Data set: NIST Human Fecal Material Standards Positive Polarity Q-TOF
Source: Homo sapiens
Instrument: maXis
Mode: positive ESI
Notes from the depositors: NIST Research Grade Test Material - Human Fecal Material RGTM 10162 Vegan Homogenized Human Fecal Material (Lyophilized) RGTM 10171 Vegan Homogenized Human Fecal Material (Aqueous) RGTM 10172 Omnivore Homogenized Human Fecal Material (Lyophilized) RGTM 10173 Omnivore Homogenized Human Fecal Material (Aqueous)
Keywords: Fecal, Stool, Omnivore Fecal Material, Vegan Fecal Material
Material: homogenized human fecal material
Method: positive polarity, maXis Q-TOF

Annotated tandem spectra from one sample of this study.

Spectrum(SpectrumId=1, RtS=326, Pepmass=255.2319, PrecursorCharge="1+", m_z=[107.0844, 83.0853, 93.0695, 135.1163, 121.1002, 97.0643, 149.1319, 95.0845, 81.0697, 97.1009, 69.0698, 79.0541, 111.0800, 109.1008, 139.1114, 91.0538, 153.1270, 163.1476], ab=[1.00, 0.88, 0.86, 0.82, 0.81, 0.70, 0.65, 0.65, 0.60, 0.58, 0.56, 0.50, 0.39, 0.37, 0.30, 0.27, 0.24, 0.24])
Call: Fragment formulas: 135.1163 C10H15+, 107.0844 C8H11+, 93.0695 C7H9+, 83.0853 C6H11+. The ion is C16H31O2+. Likely class: Fatty Acyls.

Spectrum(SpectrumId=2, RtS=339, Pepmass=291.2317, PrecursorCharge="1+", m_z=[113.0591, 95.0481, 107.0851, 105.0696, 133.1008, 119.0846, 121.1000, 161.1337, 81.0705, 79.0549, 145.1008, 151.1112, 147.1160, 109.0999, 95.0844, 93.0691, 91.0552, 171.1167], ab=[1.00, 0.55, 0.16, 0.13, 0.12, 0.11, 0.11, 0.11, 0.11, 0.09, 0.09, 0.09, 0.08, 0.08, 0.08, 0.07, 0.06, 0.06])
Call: Peaks explained: 113.0591 C6H9O2+, 107.0851 C8H11+, 105.0696 C8H9+, 95.0481 C6H7O+. The ion is C19H31O2+.

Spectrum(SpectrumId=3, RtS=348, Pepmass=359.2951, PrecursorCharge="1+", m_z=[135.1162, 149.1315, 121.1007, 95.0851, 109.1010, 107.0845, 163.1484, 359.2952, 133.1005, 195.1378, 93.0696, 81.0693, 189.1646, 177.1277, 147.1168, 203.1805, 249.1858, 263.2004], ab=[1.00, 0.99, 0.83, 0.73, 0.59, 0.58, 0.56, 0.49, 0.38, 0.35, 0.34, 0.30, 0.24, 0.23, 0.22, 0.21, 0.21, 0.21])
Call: Peaks explained: 149.1315 C11H17+, 135.1162 C10H15+. The ion is C24H39O2+. Likely class: Steroids and steroid derivatives.

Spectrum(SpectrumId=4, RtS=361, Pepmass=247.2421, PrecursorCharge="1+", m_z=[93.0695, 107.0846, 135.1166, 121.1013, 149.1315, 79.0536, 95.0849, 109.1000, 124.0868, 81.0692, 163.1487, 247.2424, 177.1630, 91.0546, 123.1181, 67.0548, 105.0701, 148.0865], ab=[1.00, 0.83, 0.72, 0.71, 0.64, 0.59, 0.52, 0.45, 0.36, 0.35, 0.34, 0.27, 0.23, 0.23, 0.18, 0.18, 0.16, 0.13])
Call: Assigned ions: 135.1166 C10H15+, 121.1013 C9H13+, 107.0846 C8H11+, 93.0695 C7H9+. The ion is C18H31+.

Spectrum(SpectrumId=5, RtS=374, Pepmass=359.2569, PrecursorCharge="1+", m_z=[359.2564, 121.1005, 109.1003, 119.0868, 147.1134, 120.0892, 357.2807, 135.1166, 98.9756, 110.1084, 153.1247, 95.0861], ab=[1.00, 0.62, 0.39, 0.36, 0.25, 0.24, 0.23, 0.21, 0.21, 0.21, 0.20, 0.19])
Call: The ion is C21H36NaO3+. This ion alone may not settle the call.
